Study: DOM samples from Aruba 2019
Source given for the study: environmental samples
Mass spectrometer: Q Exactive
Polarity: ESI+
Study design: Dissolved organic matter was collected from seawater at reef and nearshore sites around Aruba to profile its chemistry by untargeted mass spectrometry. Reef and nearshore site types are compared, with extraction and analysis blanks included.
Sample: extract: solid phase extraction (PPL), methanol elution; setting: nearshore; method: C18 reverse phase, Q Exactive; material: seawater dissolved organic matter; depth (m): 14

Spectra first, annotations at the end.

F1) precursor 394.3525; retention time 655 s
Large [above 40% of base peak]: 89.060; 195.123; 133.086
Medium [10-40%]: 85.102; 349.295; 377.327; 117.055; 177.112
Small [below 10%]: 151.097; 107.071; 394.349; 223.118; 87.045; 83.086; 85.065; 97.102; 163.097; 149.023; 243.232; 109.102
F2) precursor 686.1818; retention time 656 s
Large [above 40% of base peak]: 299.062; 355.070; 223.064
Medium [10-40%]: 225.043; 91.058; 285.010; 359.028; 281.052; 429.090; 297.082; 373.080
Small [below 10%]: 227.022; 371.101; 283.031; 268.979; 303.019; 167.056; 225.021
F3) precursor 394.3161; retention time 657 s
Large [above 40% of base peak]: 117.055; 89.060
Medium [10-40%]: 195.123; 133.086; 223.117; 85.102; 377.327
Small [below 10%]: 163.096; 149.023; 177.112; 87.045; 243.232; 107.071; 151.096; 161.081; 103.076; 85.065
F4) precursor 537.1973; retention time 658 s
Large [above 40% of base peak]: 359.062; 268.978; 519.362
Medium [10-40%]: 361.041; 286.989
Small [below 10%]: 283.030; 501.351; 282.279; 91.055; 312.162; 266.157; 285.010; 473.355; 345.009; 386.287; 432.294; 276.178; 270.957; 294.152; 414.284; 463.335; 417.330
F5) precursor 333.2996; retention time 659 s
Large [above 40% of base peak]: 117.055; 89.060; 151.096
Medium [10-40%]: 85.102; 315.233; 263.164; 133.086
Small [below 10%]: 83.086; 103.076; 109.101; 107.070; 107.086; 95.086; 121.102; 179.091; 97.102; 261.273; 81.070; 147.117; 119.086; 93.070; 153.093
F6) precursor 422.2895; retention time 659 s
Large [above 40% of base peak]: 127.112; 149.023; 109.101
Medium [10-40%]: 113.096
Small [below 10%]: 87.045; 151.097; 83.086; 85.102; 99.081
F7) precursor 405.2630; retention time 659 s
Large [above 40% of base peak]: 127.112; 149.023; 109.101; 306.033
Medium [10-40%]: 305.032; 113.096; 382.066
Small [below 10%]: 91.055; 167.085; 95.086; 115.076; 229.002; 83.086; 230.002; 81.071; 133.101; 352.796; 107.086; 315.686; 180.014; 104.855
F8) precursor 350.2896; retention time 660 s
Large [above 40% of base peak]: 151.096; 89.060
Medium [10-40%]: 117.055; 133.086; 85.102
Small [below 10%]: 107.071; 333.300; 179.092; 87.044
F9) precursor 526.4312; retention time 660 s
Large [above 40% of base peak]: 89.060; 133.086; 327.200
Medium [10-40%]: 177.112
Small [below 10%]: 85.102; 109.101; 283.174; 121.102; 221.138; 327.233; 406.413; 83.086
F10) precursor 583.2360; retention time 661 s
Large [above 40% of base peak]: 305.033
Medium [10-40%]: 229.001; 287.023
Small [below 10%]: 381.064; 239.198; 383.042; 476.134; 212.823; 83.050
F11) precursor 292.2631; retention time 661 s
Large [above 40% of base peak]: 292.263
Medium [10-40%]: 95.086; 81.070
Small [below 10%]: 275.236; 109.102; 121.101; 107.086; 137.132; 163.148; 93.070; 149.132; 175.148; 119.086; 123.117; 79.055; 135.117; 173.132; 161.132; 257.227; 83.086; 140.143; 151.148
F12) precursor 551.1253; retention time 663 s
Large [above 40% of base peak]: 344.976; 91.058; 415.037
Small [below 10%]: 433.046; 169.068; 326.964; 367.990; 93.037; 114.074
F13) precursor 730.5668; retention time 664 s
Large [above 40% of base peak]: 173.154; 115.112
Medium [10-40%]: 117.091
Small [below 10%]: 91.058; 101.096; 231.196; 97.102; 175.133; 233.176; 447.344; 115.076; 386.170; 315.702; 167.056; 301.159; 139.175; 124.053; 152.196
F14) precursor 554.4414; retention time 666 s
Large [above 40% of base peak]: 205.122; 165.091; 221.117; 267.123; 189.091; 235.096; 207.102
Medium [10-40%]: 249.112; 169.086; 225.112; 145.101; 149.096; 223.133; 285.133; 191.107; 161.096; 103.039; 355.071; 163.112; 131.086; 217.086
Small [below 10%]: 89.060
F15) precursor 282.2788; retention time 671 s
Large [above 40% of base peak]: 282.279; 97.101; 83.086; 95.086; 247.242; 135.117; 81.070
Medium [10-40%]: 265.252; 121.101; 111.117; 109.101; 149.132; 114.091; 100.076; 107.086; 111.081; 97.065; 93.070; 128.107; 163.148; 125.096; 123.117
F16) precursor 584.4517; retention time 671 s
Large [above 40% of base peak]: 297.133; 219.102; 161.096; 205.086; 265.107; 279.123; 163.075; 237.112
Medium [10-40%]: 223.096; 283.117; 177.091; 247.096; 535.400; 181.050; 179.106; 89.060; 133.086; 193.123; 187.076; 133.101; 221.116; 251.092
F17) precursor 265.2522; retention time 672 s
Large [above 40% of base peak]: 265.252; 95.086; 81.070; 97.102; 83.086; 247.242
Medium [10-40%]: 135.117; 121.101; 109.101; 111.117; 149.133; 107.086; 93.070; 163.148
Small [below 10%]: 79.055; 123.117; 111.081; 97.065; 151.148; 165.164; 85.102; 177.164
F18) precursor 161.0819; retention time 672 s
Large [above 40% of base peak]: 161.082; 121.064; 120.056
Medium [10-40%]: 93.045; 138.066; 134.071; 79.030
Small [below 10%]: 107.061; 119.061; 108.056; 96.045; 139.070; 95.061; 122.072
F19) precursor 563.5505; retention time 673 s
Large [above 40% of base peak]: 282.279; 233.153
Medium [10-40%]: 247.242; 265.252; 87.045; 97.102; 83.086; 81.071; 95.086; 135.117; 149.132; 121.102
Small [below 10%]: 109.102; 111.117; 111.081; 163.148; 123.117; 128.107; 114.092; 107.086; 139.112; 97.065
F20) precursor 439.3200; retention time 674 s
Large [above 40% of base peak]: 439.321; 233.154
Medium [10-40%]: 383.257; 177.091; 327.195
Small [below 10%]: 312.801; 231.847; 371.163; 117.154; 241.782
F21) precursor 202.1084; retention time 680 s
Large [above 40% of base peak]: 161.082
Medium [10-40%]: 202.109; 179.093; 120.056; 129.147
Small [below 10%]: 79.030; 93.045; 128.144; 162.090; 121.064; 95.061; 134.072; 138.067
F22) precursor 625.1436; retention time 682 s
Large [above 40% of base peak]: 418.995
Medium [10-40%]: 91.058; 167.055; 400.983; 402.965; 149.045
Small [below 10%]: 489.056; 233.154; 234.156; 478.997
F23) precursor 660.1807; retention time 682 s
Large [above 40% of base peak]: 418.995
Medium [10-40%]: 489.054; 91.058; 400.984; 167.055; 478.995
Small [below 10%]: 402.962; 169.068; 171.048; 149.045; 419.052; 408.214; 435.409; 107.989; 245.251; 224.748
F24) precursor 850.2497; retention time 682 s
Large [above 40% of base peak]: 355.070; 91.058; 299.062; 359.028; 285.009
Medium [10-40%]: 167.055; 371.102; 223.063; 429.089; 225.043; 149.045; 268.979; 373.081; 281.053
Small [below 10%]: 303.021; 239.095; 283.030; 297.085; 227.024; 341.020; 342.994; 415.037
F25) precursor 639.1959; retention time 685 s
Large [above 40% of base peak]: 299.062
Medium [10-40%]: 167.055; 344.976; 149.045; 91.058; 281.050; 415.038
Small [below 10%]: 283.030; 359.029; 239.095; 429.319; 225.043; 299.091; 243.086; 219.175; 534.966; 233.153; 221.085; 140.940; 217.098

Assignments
F1 (394.3525): Likely formula C21H44O5 ([M+NH4]+, ion C21H48NO5+). Class: Organooxygen compounds. (p = 0.94).
Fragment ions: 394.349: C21H48NO5+ precursor; 377.327: C21H45O5+; 349.295: C19H41O5+; 195.123: C8H19O5+; 151.097: C6H15O4+; 117.055: C5H9O3+; 107.071: C4H11O3+; 85.102: C6H13+
Possible structures for C21H44O5 [M+NH4]+ (probability): 2-[2-[2-(2-tridecoxyethoxy)ethoxy]ethoxy]ethanol, CCCCCCCCCCCCCOCCOCCOCCOCCO: 0.13; 2-[2-[2-(2-tridecan-7-yloxyethoxy)ethoxy]ethoxy]ethanol, CCCCCCC(CCCCCC)OCCOCCOCCOCCO: 0.06; CCCCCCCCCCCC(C)OCCOCCOCCOCCO (in silico): 0.04; not listed: 0.77
F2 (686.1818): No annotation.
F3 (394.3161): Likely formula C20H40O6 ([M+NH4]+, ion C20H44NO6+). Class: Carboxylic acids and derivatives.
Fragment ions: 223.117: C9H19O6+; 195.123: C8H19O5+; 177.112: C8H17O4+; 163.096: C7H15O4+; 133.086: C6H13O3+; 117.055: C5H9O3+; 89.060: C4H9O2+; 87.045: C4H7O2+; 85.102: C6H13+
Possible structures for C20H40O6 [M+NH4]+ (probability): CCCCCCCCCCCOCCOCCOCCOCC(=O)OC (in silico): 0.12; not listed: 0.88
F4 (537.1973): Not annotated.
F5 (333.2996): Likely formula C19H40O4 ([M+H]+, ion C19H41O4+). Class: Organooxygen compounds.
Fragment ions: 151.096: C6H15O4+; 147.117: C11H15+; 121.102: C9H13+; 119.086: C9H11+; 117.055: C5H9O3+; 109.101: C8H13+; 107.086: C8H11+; 107.070: C4H11O3+; 103.076: C5H11O2+; 97.102: C7H13+; 95.086: C7H11+; 93.070: C7H9+; 85.102: C6H13+; 83.086: C6H11+; 81.070: C6H9+
Possible structures for C19H40O4 [M+H]+ (probability): 2-[2-(2-tridecoxyethoxy)ethoxy]ethanol, CCCCCCCCCCCCCOCCOCCOCCO: 0.47; not listed: 0.53
F6 (422.2895): Ion formula probably C24H40NO5+.
Fragment ions: 149.023: C8H5O3+; 127.112: C8H15O+; 113.096: C7H13O+; 109.101: C8H13+; 87.045: C4H7O2+
F7 (405.2630): Likely formula C24H36O5 ([M+H]+, ion C24H37O5+). Class: Benzene and substituted derivatives.
Fragment ions: 167.085: C13H11+; 149.023: C8H5O3+; 133.101: C10H13+; 127.112: C8H15O+; 115.076: C6H11O2+; 113.096: C7H13O+; 109.101: C8H13+; 95.086: C7H11+; 91.055: C7H7+; 83.086: C6H11+; 81.071: C6H9+
F8 (350.2896): Ion formula probably C18H40NO5+. (p = 0.66).
Fragment ions: 151.096: C6H15O4+; 117.055: C5H9O3+; 107.071: C4H11O3+; 85.102: C6H13+
F9 (526.4312): Likely formula C27H56O8 ([M+NH4]+, ion C27H60NO8+). Class: Organooxygen compounds. (p = 0.98).
Fragment ions: 121.102: C9H13+; 109.101: C8H13+; 85.102: C6H13+
Possible structures for C27H56O8 [M+NH4]+ (probability): CCCCCCCCCCCCCOCCOCCOCCOCCOCCOCCOCCO: 0.19; CCCCCCCCCCCC(C)OCCOCCOCCOCCOCCOCCOCCO (in silico): 0.10; not listed: 0.71
F10 (583.2360): No annotation.
F11 (292.2631): Composition C19H34NO+; not identified further. (p = 0.99).
Fragment ions: 292.263: C19H34NO+ precursor; 257.227: C19H29+; 175.148: C13H19+; 163.148: C12H19+; 161.132: C12H17+; 151.148: C11H19+; 149.132: C11H17+; 140.143: C9H18N+; 137.132: C10H17+; 135.117: C10H15+; 123.117: C9H15+; 121.101: C9H13+; 119.086: C9H11+; 109.102: C8H13+; 107.086: C8H11+; 95.086: C7H11+; 93.070: C7H9+; 83.086: C6H11+; 81.070: C6H9+; 79.055: C6H7+
F12 (551.1253): Unassigned.
F13 (730.5668): Likely formula C37H76O12 ([M+NH4]+, ion C37H80NO12+). Class: Organooxygen compounds. (p = 0.91).
Fragment ions: 231.196: C13H27O3+; 175.133: C9H19O3+; 173.154: C10H21O2+; 117.091: C6H13O2+; 115.112: C7H15O+; 101.096: C6H13O+; 97.102: C7H13+
Possible structures for C37H76O12 [M+NH4]+ (probability): CCCCOCC(C)OCC(C)OCC(C)OCC(C)OCC(C)OCC(C)OCC(C)OCC(C)OCC(C)OCC(C)OCC(C)O: 0.38; CCCCOC(C)COC(C)COC(C)COC(C)COC(C)COC(C)COC(C)COC(C)COC(C)COC(C)COC(C)CO: 0.13; CCCCOCCCOCCCOCCCOCCCOCCCOCCCOCCCOCCCOCCCOCCCOCCCO: 0.03; not listed: 0.46
F14 (554.4414): Formula only (level 4): C32H56O6, [M+NH4]+.
Fragment ions: 285.133: C14H21O6+; 267.123: C14H19O5+; 249.112: C14H17O4+; 235.096: C13H15O4+; 225.112: C12H17O4+; 223.133: C13H19O3+; 221.117: C13H17O3+; 217.086: C13H13O3+; 207.102: C12H15O3+; 205.122: C13H17O2+; 191.107: C12H15O2+; 189.091: C12H13O2+; 169.086: C9H13O3+; 165.091: C10H13O2+; 163.112: C11H15O+; 161.096: C11H13O+; 149.096: C10H13O+; 145.101: C11H13+; 131.086: C10H11+; 103.039: C4H7O3+
F15 (282.2788): Composition C18H36NO+; not identified further. Class: Fatty Acyls. (p = 1.00).
Fragment ions: 282.279: C18H36NO+ precursor; 265.252: C18H33O+; 247.242: C18H31+; 149.132: C11H17+; 135.117: C10H15+; 128.107: C7H14NO+; 125.096: C8H13O+; 123.117: C9H15+; 121.101: C9H13+; 114.091: C6H12NO+; 111.117: C8H15+; 111.081: C7H11O+; 109.101: C8H13+; 107.086: C8H11+; 100.076: C5H10NO+; 97.101: C7H13+; 97.065: C6H9O+; 95.086: C7H11+; 93.070: C7H9+; 83.086: C6H11+; 81.070: C6H9+
F16 (584.4517): Likely formula C33H58O7 ([M+NH4]+, ion C33H62NO7+).
Fragment ions: 535.400: C32H55O6+; 297.133: C15H21O6+; 283.117: C14H19O6+; 279.123: C15H19O5+; 265.107: C14H17O5+; 251.092: C13H15O5+; 247.096: C14H15O4+; 237.112: C13H17O4+; 223.096: C12H15O4+; 219.102: C13H15O3+; 205.086: C12H13O3+; 193.123: C12H17O2+; 187.076: C12H11O2+; 181.050: C9H9O4+; 179.106: C11H15O2+; 177.091: C11H13O2+; 163.075: C10H11O2+; 161.096: C11H13O+; 133.101: C10H13+
F17 (265.2522): Composition C18H33O+; not identified further. Class: Fatty Acyls. (p = 1.00).
Fragment ions: 265.252: C18H33O+ precursor; 247.242: C18H31+; 177.164: C13H21+; 165.164: C12H21+; 163.148: C12H19+; 151.148: C11H19+; 149.133: C11H17+; 135.117: C10H15+; 123.117: C9H15+; 121.101: C9H13+; 111.117: C8H15+; 111.081: C7H11O+; 109.101: C8H13+; 107.086: C8H11+; 97.102: C7H13+; 97.065: C6H9O+; 95.086: C7H11+; 93.070: C7H9+; 85.102: C6H13+; 83.086: C6H11+; 81.070: C6H9+; 79.055: C6H7+
F18 (161.0819): Composition C8H9N4+; not identified further. (p = 1.00).
Fragment ions: 161.082: C8H9N4+ precursor; 134.071: C7H8N3+; 121.064: C6H7N3+•; 120.056: C6H6N3+; 119.061: C7H7N2+; 108.056: C5H6N3+; 107.061: C6H7N2+; 93.045: C5H5N2+; 79.030: C4H3N2+
F19 (563.5505): Composition C36H71N2O2+; not identified further. (p = 0.98).
Fragment ions: 282.279: C18H36NO+; 265.252: C18H33O+; 247.242: C18H31+; 233.153: C15H21O2+; 163.148: C12H19+; 149.132: C11H17+; 139.112: C9H15O+; 135.117: C10H15+; 128.107: C7H14NO+; 123.117: C9H15+; 121.102: C9H13+; 114.092: C6H12NO+; 111.117: C8H15+; 111.081: C7H11O+; 109.102: C8H13+; 107.086: C8H11+; 97.102: C7H13+; 97.065: C6H9O+; 95.086: C7H11+; 87.045: C4H7O2+; 83.086: C6H11+; 81.071: C6H9+
F20 (439.3200): Likely formula C29H42O3 ([M+H]+, ion C29H43O3+).
Fragment ions: 439.321: C29H43O3+ precursor; 327.195: C21H27O3+; 233.154: C15H21O2+; 177.091: C11H13O2+
Possible structures for C29H42O3 [M+H]+ (probability): bis(3,5-ditert-butyl-4-hydroxyphenyl)methanone, CC(C)(C)c1cc(C(=O)c2cc(C(C)(C)C)c(O)c(C(C)(C)C)c2)cc(C(C)(C)C)c1O: 0.30; (2,4-ditert-butylphenyl) 3,5-ditert-butyl-4-hydroxybenzoate, CC(C)(C)c1ccc(OC(=O)c2cc(C(C)(C)C)c(O)c(C(C)(C)C)c2)c(C(C)(C)C)c1: 0.22; bis(2,6-ditert-butyl-4-hydroxyphenyl)methanone, CC(C)(C)c1cc(O)cc(C(C)(C)C)c1C(=O)c1c(C(C)(C)C)cc(O)cc1C(C)(C)C: 0.07; bis(2,5-ditert-butyl-4-hydroxyphenyl)methanone, CC(C)(C)c1cc(C(=O)c2cc(C(C)(C)C)c(O)cc2C(C)(C)C)c(C(C)(C)C)cc1O: 0.04; bis(2,3-ditert-butyl-4-hydroxyphenyl)methanone, CC(C)(C)c1c(O)ccc(C(=O)c2ccc(O)c(C(C)(C)C)c2C(C)(C)C)c1C(C)(C)C: 0.04; not listed: 0.33
F21 (202.1084): Composition C10H12N5+; not identified further.
Fragment ions: 202.109: C10H12N5+ precursor; 161.082: C8H9N4+; 120.056: C6H6N3+; 93.045: C5H5N2+; 79.030: C4H3N2+
F22 (625.1436): Unassigned.
F23 (660.1807): No annotation.
F24 (850.2497): Unknown.
F25 (639.1959): Not annotated.
